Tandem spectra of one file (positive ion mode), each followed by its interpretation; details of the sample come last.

{"title": "S1", "precursor": 716.5224, "precursor_charge": "1+", "peakList": [[86.0963,2],[184.0732,100,"C5H15NO4P+"]]}
Assignment: C39H75NO8P+; most likely C39H74NO8P as [M+H]+. No structure assigned. Class: Glycerophospholipids. Eluted at 474 s. Collision energy 30.

{"title": "S2", "precursor": 850.5358, "precursor_charge": "1+", "peakList": [[105.9435,9],[146.9254,10],[146.9825,15,"C2H5NaO4P+"],[184.0734,100],[667.4749,51]]}
Assignment: The ion is C48H78NNaO8P+. Class: Glycerophospholipids. Eluted at 476 s. Collision energy 30.

{"title": "S3", "precursor": 764.5239, "precursor_charge": "1+", "peakList": [[80.9928,13],[93.0697,19,"C7H9+"],[95.0855,22,"C7H11+"],[97.1018,15,"C7H13+"],[121.1015,16,"C9H13+"],[170.0579,43,"C4H13NO4P+"],[184.0741,55],[254.9215,12],[311.2586,67],[312.0857,14,"C17H14NO5+"],[595.4692,100,"C32H68O7P+"]]}
Assignment: The ion is C43H75NO8P+. Eluted at 477 s. Collision energy 30.

{"title": "S4", "precursor": 716.5225, "precursor_charge": "1+", "peakList": [[86.0962,3],[184.0733,100,"C5H15NO4P+"]]}
Assignment: C39H75NO8P+; most likely C39H74NO8P as [M+H]+. No structure assigned. Eluted at 480 s. Collision energy 30.

{"title": "S5", "precursor": 728.5223, "precursor_charge": "1+", "peakList": [[86.0963,3],[184.0731,100,"C5H15NO4P+"]]}
Assignment: [M+H]+ of PC 32:3, C40H74NO8P. Eluted at 471 s. Collision energy 30.

{"title": "S6", "precursor": 316.1754, "precursor_charge": "1+", "peakList": [[88.1115,79,"C5H14N+"],[111.0441,100,"C6H7O2+"],[155.0696,92,"C8H11O3+"]]}
Assignment: The ion is C15H26NO6+. Eluted at 470 s. Collision energy 30.

{"title": "S7", "precursor": 274.1648, "precursor_charge": "1+", "peakList": [[193.1236,59],[221.1169,100,"C13H17O3+"],[239.1283,64,"C13H19O4+"]]}
Assignment: The ion is C13H24NO5+. Eluted at 477 s. Collision energy 30.

{"title": "S8", "precursor": 764.5228, "precursor_charge": "1+", "peakList": [[93.0692,16,"C7H9+"],[95.0858,19,"C7H11+"],[121.1020,28],[143.0865,19],[170.0582,56,"C4H13NO4P+"],[184.0733,87,"C5H15NO4P+"],[311.2595,28,"C22H33N+•"],[534.1462,17],[595.4717,100,"C39H63O4+"]]}
Assignment: The ion is C43H75NO8P+. Class: Glycerophospholipids. Eluted at 472 s. Collision energy 30.

{"title": "S9", "precursor": 804.5533, "precursor_charge": "1+", "peakList": [[86.0963,3],[184.0734,100,"C5H15NO4P+"]]}
Assignment: [M+H]+ of PC 38:7, C46H78NO8P. Eluted at 476 s. Collision energy 30.

{"title": "S10", "precursor": 850.5353, "precursor_charge": "1+", "peakList": [[146.9819,50,"C2H5NaO4P+"],[184.0734,25],[234.7684,3],[307.8619,3],[326.9530,3],[361.7913,3],[645.4832,4],[667.4692,100],[667.6055,6],[668.4750,9],[777.8243,4],[791.4601,17,"C45H69NaO8P+"],[850.5403,6,"C48H78NNaO8P+ (precursor)"]]}
Assignment: C48H78NNaO8P+; most likely C48H78NO8P as [M+Na]+. No structure assigned. Class: Glycerophospholipids. Eluted at 470 s. Collision energy 30.

{"title": "S11", "precursor": 792.5537, "precursor_charge": "1+", "peakList": [[86.0963,3],[184.0734,100,"C5H15NO4P+"]]}
Assignment: Ion formula probably C45H79NO8P+. Eluted at 474 s. Collision energy 30.

{"title": "S12", "precursor": 740.5219, "precursor_charge": "1+", "peakList": [[86.0964,3],[88.1120,9,"C5H14N+"],[184.0525,5],[184.0731,100,"C5H15NO4P+"],[500.0931,2],[528.1628,3]]}
Assignment: The ion is C41H75NO8P+. Eluted at 471 s. Collision energy 30.

{"title": "S13", "precursor": 826.5354, "precursor_charge": "1+", "peakList": [[95.0851,2],[146.9816,74,"C2H5NaO4P+"],[184.0731,20],[337.2744,4],[465.2378,4],[621.4884,11,"C41H65O4+"],[643.4695,100],[644.4728,13],[767.4613,24,"C43H69NaO8P+"],[768.4644,4],[826.5337,13,"C46H78NNaO8P+ (precursor)"]]}
Assignment: C46H78NNaO8P+; most likely C46H78NO8P as [M+Na]+. No structure assigned. Eluted at 473 s. Collision energy 30.

{"title": "S14", "precursor": 690.5066, "precursor_charge": "1+", "peakList": [[86.0965,2],[184.0731,100,"C5H15NO4P+"],[355.2629,3]]}
Assignment: PC 29:1, C37H72NO8P, [M+H]+; phosphatidylcholine by its class-specific fragments. Sum composition; the individual chains are not resolved. Eluted at 473 s. Collision energy 30.

{"title": "S15", "precursor": 778.5378, "precursor_charge": "1+", "peakList": [[86.0962,3],[184.0732,100,"C5H15NO4P+"]]}
Assignment: C44H77NO8P+; most likely C44H76NO8P as [M+H]+. No structure assigned. Eluted at 479 s. Collision energy 30.

{"title": "S16", "precursor": 786.5073, "precursor_charge": "1+", "peakList": [[93.0698,12,"C7H9+"],[107.0861,12,"C8H11+"],[184.0731,100,"C5H15NO4P+"],[202.9068,9],[246.0810,10],[270.2153,10],[645.4864,32,"C43H65O4+"]]}
Assignment: The ion is C45H73NO8P+. Eluted at 476 s. Collision energy 30.

{"title": "S17", "precursor": 698.4750, "precursor_charge": "1+", "peakList": [[83.9341,22],[119.0854,81,"C9H11+"],[120.0888,30],[299.2564,32],[425.3237,19],[557.4579,100],[607.4054,19]]}
Assignment: Level 3: PE 33:4 | C38H68NO8P | [M+H]+. Eluted at 476 s. Collision energy 30.

{"title": "S18", "precursor": 274.1649, "precursor_charge": "1+", "peakList": [[76.0808,45],[113.0597,53,"C6H9O2+"],[193.1221,71,"C12H17O2+"],[221.1178,54,"C13H17O3+"],[239.1281,100,"C13H19O4+"],[261.0725,52],[272.2093,43]]}
Assignment: C13H24NO5+; most likely C13H20O5 as [M+NH4]+. No structure assigned. Eluted at 471 s. Collision energy 30.

{"title": "S19", "precursor": 288.1804, "precursor_charge": "1+", "peakList": [[77.0978,20],[88.0755,57,"C4H10NO+"],[106.0861,100,"C4H12NO2+"],[110.9168,22],[113.0592,24,"C6H9O2+"],[139.0138,22]]}
Assignment: The ion is C14H26NO5+. Eluted at 476 s. Collision energy 30.

{"title": "S20", "precursor": 778.5379, "precursor_charge": "1+", "peakList": [[86.0962,3],[184.0733,100,"C5H15NO4P+"]]}
Assignment: C44H77NO8P+; most likely C44H76NO8P as [M+H]+. No structure assigned. Eluted at 473 s. Collision energy 30.

{"title": "S21", "precursor": 378.2122, "precursor_charge": "1+", "peakList": [[88.1120,70,"C5H14N+"],[97.0647,89,"C6H9O+"],[99.0441,100,"C5H7O2+"],[115.0748,48,"C6H11O2+"]]}
Assignment: The ion is C17H32NO8+. Eluted at 471 s. Collision energy 30.

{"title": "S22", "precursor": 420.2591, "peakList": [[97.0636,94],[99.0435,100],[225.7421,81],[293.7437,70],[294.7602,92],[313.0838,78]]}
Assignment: No annotation. Eluted at 474 s. Collision energy 30.

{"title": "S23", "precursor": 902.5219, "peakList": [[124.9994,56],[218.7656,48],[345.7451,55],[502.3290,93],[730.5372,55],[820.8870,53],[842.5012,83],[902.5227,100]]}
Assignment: No confident match or formula. Eluted at 481 s. Collision energy 30.

{"title": "S24", "precursor": 279.1590, "precursor_charge": "1+", "peakList": [[60.0804,4],[77.0791,4],[149.0232,100,"C8H5O3+"]]}
Assignment: The ion is C16H23O4+. Class: Benzene and substituted derivatives. Eluted at 473 s. Collision energy 30.
Ranked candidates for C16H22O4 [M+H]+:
  Dibutyl phthalate, CCCCOC(=O)c1ccccc1C(=O)OCCCC: 0.26
  Diisobutyl phthalate, CC(C)COC(=O)c1ccccc1C(=O)OCC(C)C: 0.05
  Octyl hydrogen phthalate, CCCCCCCCOC(=O)c1ccccc1C(=O)O: 0.04
  not listed: 0.65

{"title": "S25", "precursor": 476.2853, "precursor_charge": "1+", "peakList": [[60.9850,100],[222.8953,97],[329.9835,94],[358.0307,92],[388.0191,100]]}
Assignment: Unknown. Eluted at 472 s. Collision energy 30.

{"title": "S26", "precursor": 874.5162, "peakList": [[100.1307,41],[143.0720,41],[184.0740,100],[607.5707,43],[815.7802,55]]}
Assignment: No confident match or formula. Eluted at 481 s. Collision energy 30.

{"title": "S27", "precursor": 738.5046, "precursor_charge": "1+", "peakList": [[86.0962,28,"C5H12N+"],[109.9420,23],[146.9821,100,"C2H5NaO4P+"],[555.4381,61],[679.4282,45,"C36H65NaO8P+"]]}
Assignment: Ion formula probably C39H74NNaO8P+. Eluted at 482 s. Collision energy 30.

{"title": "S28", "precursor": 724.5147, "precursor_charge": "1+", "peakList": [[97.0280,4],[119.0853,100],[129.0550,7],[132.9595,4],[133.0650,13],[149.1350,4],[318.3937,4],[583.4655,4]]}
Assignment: Unknown. Eluted at 474 s. Collision energy 30.

{"title": "S29", "precursor": 800.5191, "precursor_charge": "1+", "peakList": [[86.0964,18,"C5H12N+"],[117.9977,6],[146.9820,38,"C2H5NaO4P+"],[184.0733,100],[595.4744,14,"C42H61NO+•"],[617.4549,81,"C41H61O4+"],[709.8659,8],[741.4507,21],[800.5237,17,"C44H76NNaO8P+ (precursor)"]]}
Assignment: The ion is C44H76NNaO8P+. Class: Glycerophospholipids. Eluted at 474 s. Collision energy 30.

{"title": "S30", "precursor": 814.5368, "precursor_charge": "1+", "peakList": [[86.0964,14,"C5H12N+"],[91.0541,15,"C7H7+"],[93.0698,16,"C7H9+"],[95.0855,13,"C7H11+"],[105.0699,14,"C8H9+"],[117.0702,18,"C9H9+"],[119.0855,14,"C9H11+"],[133.1015,12,"C10H13+"],[146.9813,42],[170.0575,46,"C4H13NO4P+"],[184.0732,100,"C5H15NO4P+"],[361.2736,13,"C23H37O3+"],[631.4686,45,"C35H68O7P+"],[645.4896,40,"C46H63NO+•"]]}
Assignment: C47H77NO8P+; most likely C47H76NO8P as [M+H]+. No structure assigned. Eluted at 477 s. Collision energy 30.
Ranked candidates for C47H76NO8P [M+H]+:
  CCC=CCC=CCC=CCC=CCC=CCCCC(=O)OC(COC(=O)CCCCCCC=CCC=CCC=CCC=CCC)COP(=O)(O)OCCN(C)C: 0.30
  not listed: 0.70

{"title": "S31", "precursor": 790.5389, "precursor_charge": "1+", "peakList": [[86.0965,5,"C5H12N+"],[95.0854,4,"C7H11+"],[112.8561,4],[146.9816,12],[184.0733,100,"C5H15NO4P+"],[184.0933,7],[472.7807,4],[606.4524,6,"C39H60NO4+"],[607.4654,9],[621.4880,11,"C41H65O4+"]]}
Assignment: Ion formula probably C45H77NO8P+. Eluted at 474 s. Collision energy 30.

{"title": "S32", "precursor": 288.2532, "precursor_charge": "1+", "peakList": [[84.1018,26],[88.0754,25,"C4H10NO+"],[106.0856,100,"C4H12NO2+"],[113.0598,29,"C6H9O2+"]]}
Assignment: C16H34NO3+; most likely C16H33NO3 as [M+H]+. No structure assigned. Eluted at 481 s. Collision energy 30.
Ranked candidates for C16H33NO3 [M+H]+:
  Lauryl diethanolamide, CCCCCCCCCCCC(=O)N(CCO)CCO: 0.32
  not listed: 0.68

{"title": "S33", "precursor": 318.1911, "precursor_charge": "1+", "peakList": [[52.9726,47],[97.0650,99,"C6H9O+"],[99.0439,100,"C5H7O2+"],[113.0600,55,"C6H9O2+"],[157.0861,69,"C8H13O3+"]]}
Assignment: The ion is C15H28NO6+. Eluted at 473 s. Collision energy 30.

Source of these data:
Acquired on: Thermo Orbitrap ID-X Tribrid
Study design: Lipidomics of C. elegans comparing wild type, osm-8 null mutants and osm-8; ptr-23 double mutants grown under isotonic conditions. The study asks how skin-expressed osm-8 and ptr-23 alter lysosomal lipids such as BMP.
This injection: method: positive mode lipidomics, C18; run type: pooled QC; material: Worms; chromatography: Reversed phase; Thermo Accucore Vanquish C18+ UHPLC (100 x 2.1mm, 1.5um)
Dataset: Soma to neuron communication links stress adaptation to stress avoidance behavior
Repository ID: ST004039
